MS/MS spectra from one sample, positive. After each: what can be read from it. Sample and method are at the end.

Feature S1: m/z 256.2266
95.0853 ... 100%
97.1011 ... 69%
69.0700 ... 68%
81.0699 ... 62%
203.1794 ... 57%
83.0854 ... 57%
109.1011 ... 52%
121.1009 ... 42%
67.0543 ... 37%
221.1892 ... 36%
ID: The ion is C15H30NO2+. Confidence 1.00. Observed at 539 s.
Annotated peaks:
- 67.0543 C5H7+
- 69.0700 C5H9+
- 81.0699 C6H9+
- 83.0854 C6H11+
- 95.0853 C7H11+
- 97.1011 C7H13+
- 109.1011 C8H13+
- 121.1009 C9H13+
- 203.1794 C15H23+ loss of 2 H2O + NH3
- 221.1892 C15H25O+ loss of H2O + NH3

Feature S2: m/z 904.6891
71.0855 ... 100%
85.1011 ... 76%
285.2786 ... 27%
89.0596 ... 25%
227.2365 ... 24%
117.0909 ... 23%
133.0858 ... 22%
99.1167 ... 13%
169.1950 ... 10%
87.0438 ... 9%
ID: C46H98NO15+; most likely C46H94O15 as [M+NH4]+. No structure assigned. Confidence 0.90. Observed at 540 s.
Structure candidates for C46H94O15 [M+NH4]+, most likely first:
- CCCCCCCCCCCCOCC(C)OCC(C)OCC(C)OCC(C)OCC(C)OCC(C)OCCOCCOCCOCCOCCOCCOCCOCCO (in silico): 0.10
- CCCCCCCCCCCCCCOCC(C)OCC(C)OCC(C)OCC(C)OCCOCCOCCOCCOCCOCCOCCOCCOCCOCCO (in silico): 0.03
- none of these: 0.87
Annotated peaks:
- 71.0855 C5H11+
- 85.1011 C6H13+
- 87.0438 C4H7O2+
- 89.0596 C4H9O2+
- 99.1167 C7H15+
- 117.0909 C6H13O2+
- 133.0858 C6H13O3+
- 169.1950 C12H25+
- 227.2365 C15H31O+
- 285.2786 C18H37O2+

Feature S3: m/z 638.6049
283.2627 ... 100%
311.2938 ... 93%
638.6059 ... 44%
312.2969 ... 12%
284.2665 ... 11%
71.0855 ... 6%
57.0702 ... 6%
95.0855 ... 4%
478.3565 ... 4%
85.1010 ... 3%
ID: The ion is C40H80NO4+. Confidence 0.95. Observed at 552 s.
Annotated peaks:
- 57.0702 C4H9+
- 71.0855 C5H11+
- 95.0855 C7H11+
- 283.2627 C18H35O2+
- 311.2938 C20H39O2+
- 638.6059 precursor

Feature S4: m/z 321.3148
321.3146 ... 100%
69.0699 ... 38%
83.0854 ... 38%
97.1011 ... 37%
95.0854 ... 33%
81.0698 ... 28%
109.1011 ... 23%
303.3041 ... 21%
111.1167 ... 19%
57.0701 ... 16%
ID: The ion is C22H41O+. Confidence 1.00. Observed at 554 s.
Annotated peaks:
- 57.0701 C4H9+
- 69.0699 C5H9+
- 81.0698 C6H9+
- 83.0854 C6H11+
- 95.0854 C7H11+
- 97.1011 C7H13+
- 109.1011 C8H13+
- 111.1167 C8H15+
- 303.3041 C22H39+ loss of H2O
- 321.3146 precursor

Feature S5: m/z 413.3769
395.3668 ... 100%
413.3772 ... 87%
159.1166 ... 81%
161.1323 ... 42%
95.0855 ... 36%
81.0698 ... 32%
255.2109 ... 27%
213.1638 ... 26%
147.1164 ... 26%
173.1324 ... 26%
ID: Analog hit: 7alpha-Hydroxycholesterol | CC(C)CCCC(C)C1CCC2C3C(O)C=C4CC(O)CCC4(C)C3CCC12C | [M+H-H2O]+ | delta +28.0313 | +C2H4. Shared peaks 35, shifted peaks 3. That gives C29H49O+. Observed at 557 s.
Annotated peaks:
- 81.0698 C6H9+
- 95.0855 C7H11+
- 147.1164 C11H15+
- 159.1166 C12H15+
- 161.1323 C12H17+
- 173.1324 C13H17+
- 213.1638 C16H21+
- 255.2109 C19H27+
- 395.3668 C29H47+ loss of H2O
- 413.3772 precursor

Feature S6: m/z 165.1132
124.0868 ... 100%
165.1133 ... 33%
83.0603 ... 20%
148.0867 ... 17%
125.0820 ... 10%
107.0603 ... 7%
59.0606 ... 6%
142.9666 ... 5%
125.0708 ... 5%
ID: The ion is C8H13N4+. Confidence 1.00. Observed at 559 s.
Annotated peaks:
- 59.0606 C2H7N2+
- 83.0603 C4H7N2+ loss of C4H6N2
- 107.0603 C6H7N2+ loss of C2H6N2
- 124.0868 C6H10N3+ loss of C2H3N
- 125.0820 C5H9N4+ loss of C3H4
- 148.0867 C8H10N3+ loss of NH3
- 165.1133 precursor

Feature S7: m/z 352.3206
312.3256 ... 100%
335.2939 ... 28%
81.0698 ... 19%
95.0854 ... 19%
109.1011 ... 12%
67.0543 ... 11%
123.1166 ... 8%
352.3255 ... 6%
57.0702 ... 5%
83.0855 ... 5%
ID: The ion is C22H42NO2+. Confidence 0.98. Observed at 561 s.
Annotated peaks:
- 57.0702 C4H9+
- 67.0543 C5H7+
- 81.0698 C6H9+
- 83.0855 C6H11+
- 95.0854 C7H11+
- 109.1011 C8H13+
- 123.1166 C9H15+
- 335.2939 C22H39O2+ loss of NH3

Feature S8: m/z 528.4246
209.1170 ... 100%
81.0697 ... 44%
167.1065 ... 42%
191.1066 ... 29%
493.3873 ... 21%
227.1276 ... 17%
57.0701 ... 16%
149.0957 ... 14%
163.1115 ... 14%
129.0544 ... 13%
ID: C30H58NO6+; most likely C30H54O6 as [M+NH4]+. No structure assigned. Confidence 0.94. Observed at 565 s.
Annotated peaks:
- 57.0701 C4H9+
- 81.0697 C6H9+
- 129.0544 C6H9O3+
- 149.0957 C10H13O+
- 163.1115 C11H15O+
- 167.1065 C10H15O2+
- 191.1066 C12H15O2+
- 209.1170 C12H17O3+
- 227.1276 C12H19O4+
- 493.3873 C30H53O5+ loss of H2O + NH3

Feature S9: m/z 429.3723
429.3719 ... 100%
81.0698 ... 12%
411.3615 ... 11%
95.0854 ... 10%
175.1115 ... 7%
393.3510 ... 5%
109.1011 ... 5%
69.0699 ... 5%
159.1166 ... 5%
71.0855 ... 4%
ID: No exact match. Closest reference: cholestan-6-oxo-3,5-diol (LMST01010126), CC(C)CCCC(C)C1CCC2C3CC(=O)C4(O)CC(O)CCC4(C)C3CCC12C ([M+H-H2O]+ 401.3414), shifted by +28.0313 (+C2H4). 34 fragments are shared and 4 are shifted. That gives C29H49O2+. The scaffold is a hypothesis. Observed at 567 s.
Annotated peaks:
- 69.0699 C5H9+
- 71.0855 C5H11+
- 81.0698 C6H9+
- 95.0854 C7H11+
- 109.1011 C8H13+
- 159.1166 C12H15+
- 175.1115 C12H15O+
- 393.3510 C29H45+ loss of 2 H2O
- 411.3615 C29H47O+ loss of H2O
- 429.3719 precursor

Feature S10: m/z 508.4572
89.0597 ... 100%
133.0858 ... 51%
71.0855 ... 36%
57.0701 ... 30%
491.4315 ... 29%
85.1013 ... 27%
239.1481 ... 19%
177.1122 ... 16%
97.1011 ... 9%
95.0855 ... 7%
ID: C28H62NO6+; most likely C28H58O6 as [M+NH4]+. No structure assigned. Likely class: Organooxygen compounds. Confidence 0.91. Observed at 568 s.
Structure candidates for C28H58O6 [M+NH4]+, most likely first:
- 2-[2-[2-[2-(2-octadecoxyethoxy)ethoxy]ethoxy]ethoxy]ethanol, CCCCCCCCCCCCCCCCCCOCCOCCOCCOCCOCCO: 0.49
- none of these: 0.51
Annotated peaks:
- 57.0701 C4H9+
- 71.0855 C5H11+
- 85.1013 C6H13+
- 95.0855 C7H11+
- 97.1011 C7H13+
- 239.1481 C10H23O6+
- 491.4315 C28H59O6+ loss of NH3

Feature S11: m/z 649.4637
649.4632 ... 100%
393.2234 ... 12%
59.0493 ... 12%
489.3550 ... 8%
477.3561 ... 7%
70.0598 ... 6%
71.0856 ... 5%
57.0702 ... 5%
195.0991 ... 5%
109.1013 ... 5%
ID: C36H66NaO8+; most likely C36H66O8 as [M+Na]+. No structure assigned. Confidence 0.92. Observed at 575 s.
Annotated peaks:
- 57.0702 C4H9+
- 59.0493 C3H7O+
- 71.0856 C5H11+
- 109.1013 C8H13+
- 195.0991 C9H16NaO3+
- 393.2234 C20H34NaO6+
- 489.3550 C28H50NaO5+
- 649.4632 precursor

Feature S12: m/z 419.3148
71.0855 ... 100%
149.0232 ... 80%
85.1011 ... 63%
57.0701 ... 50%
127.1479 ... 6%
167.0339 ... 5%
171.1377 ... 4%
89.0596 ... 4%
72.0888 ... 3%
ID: The ion is C26H43O4+. Likely class: Benzene and substituted derivatives. Confidence 1.00. Observed at 577 s.
Annotated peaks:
- 57.0701 C4H9+
- 71.0855 C5H11+
- 85.1011 C6H13+
- 127.1479 C9H19+
- 149.0232 C8H5O3+
- 167.0339 C8H7O4+

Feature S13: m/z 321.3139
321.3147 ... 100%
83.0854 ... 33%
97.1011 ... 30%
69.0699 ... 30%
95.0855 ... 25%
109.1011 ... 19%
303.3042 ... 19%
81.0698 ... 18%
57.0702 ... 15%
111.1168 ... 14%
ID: The ion is C22H41O+. Confidence 1.00. Observed at 578 s.
Annotated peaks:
- 57.0702 C4H9+
- 69.0699 C5H9+
- 81.0698 C6H9+
- 83.0854 C6H11+
- 95.0855 C7H11+
- 97.1011 C7H13+
- 109.1011 C8H13+
- 111.1168 C8H15+
- 303.3042 C22H39+ loss of H2O
- 321.3147 precursor

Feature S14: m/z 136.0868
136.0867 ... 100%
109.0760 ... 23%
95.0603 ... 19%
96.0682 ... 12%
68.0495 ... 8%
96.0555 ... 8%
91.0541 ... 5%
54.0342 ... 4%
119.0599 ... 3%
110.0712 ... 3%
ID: The ion is C7H10N3+. Confidence 1.00. Observed at 580 s.
Annotated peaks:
- 54.0342 C3H4N+ loss of C4H6N2
- 68.0495 C4H6N+ loss of C3H4N2
- 95.0603 C5H7N2+ loss of C2H3N
- 96.0555 C4H6N3+ loss of C3H4
- 109.0760 C6H9N2+ loss of HCN
- 110.0712 C5H8N3+ loss of C2H2
- 119.0599 C7H7N2+ loss of NH3
- 136.0867 precursor

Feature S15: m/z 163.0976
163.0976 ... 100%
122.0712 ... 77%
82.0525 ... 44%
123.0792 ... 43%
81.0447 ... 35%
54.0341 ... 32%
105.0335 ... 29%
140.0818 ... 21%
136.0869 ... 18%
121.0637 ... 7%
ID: The ion is C8H11N4+. Confidence 1.00. Observed at 581 s.
Annotated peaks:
- 54.0341 C3H4N+
- 81.0447 C4H5N2+ loss of C4H6N2
- 122.0712 C6H8N3+ loss of C2H3N
- 123.0792 C6H9N3+•
- 136.0869 C7H10N3+ loss of HCN
- 163.0976 precursor

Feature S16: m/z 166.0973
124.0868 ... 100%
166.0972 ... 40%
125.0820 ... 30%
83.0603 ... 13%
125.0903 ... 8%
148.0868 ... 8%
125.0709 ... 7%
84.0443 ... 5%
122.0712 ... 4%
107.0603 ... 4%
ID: C8H12N3O+; most likely C8H11N3O as [M+H]+. No structure assigned. Confidence 0.90. Observed at 582 s.
Structure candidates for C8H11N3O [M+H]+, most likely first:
- N-(2,5-dimethylpyrimidin-4-yl)acetamide, CC(=O)Nc1nc(C)ncc1C (in silico): 0.09
- CC(=O)Nc1cnc(C)nc1C (in silico): 0.04
- CC(=O)Nc1nc(C)cnc1C (in silico): 0.04
- none of these: 0.83
Annotated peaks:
- 83.0603 C4H7N2+ loss of C4H5NO
- 84.0443 C4H6NO+ loss of C4H6N2
- 107.0603 C6H7N2+ loss of C2H5NO
- 122.0712 C6H8N3+ loss of C2H4O
- 124.0868 C6H10N3+ loss of C2H2O
- 125.0709 C6H9N2O+ loss of C2H3N
- 148.0868 C8H10N3+ loss of H2O
- 166.0972 precursor

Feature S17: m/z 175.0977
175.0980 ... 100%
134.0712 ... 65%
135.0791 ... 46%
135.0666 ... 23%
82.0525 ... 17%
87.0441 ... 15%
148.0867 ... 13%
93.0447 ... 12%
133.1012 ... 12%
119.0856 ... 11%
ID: The ion is C9H11N4+. Confidence 0.99. Observed at 583 s.
Annotated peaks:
- 93.0447 C5H5N2+ loss of C4H6N2
- 134.0712 C7H8N3+ loss of C2H3N
- 135.0666 C6H7N4+ loss of C3H4
- 135.0791 C7H9N3+•
- 148.0867 C8H10N3+ loss of HCN
- 175.0980 precursor

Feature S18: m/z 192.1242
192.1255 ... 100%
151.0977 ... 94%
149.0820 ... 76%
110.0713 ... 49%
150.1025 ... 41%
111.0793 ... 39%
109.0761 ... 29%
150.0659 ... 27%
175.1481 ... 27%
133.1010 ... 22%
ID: The ion is C9H14N5+. Confidence 0.99. Observed at 585 s.
Annotated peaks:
- 109.0761 C6H9N2+ loss of C3H5N3
- 110.0713 C5H8N3+ loss of C4H6N2
- 149.0820 C7H9N4+ loss of C2H5N
- 150.1025 C8H12N3+ loss of CH2N2
- 151.0977 C7H11N4+ loss of C2H3N
- 192.1255 precursor

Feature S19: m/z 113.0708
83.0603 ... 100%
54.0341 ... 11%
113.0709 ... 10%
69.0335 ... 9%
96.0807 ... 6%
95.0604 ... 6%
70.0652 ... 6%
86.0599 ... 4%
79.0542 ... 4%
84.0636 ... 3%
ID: The ion is C5H9N2O+. Confidence 1.00. Observed at 590 s.
Annotated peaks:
- 54.0341 C3H4N+ loss of C2H5NO
- 69.0335 C4H5O+ loss of CH4N2
- 70.0652 C4H8N+ loss of HNCO
- 83.0603 C4H7N2+ loss of CH2O
- 86.0599 C4H8NO+ loss of HCN
- 95.0604 C5H7N2+ loss of H2O
- 113.0709 precursor

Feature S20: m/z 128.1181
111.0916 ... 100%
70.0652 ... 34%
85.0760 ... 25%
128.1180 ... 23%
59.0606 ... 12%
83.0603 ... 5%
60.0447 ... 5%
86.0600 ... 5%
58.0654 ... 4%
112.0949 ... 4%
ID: The ion is C6H14N3+. Confidence 1.00. Observed at 590 s.
Structure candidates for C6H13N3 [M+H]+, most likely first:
- 2-(2-methyl-4,5-dihydroimidazol-1-yl)ethanamine, CC1=NCCN1CCN: 0.10
- none of these: 0.90
Annotated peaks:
- 58.0654 C3H8N+ loss of C3H6N2
- 59.0606 C2H7N2+ loss of C4H7N
- 70.0652 C4H8N+ loss of C2H6N2
- 83.0603 C4H7N2+ loss of C2H7N
- 85.0760 C4H9N2+ loss of C2H5N
- 111.0916 C6H11N2+ loss of NH3
- 128.1180 precursor

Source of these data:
Source given for the study: built environment
Acquired on: Q Exactive
Study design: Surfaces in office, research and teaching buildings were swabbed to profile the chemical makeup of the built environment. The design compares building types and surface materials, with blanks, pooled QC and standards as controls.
Method: C18 positive ESI Q Exactive Plus
Extract: 50% ethanol
Setting: office building
Material: vinyl surface swab
Surface location: floor_addIfOfficeOrLab
Data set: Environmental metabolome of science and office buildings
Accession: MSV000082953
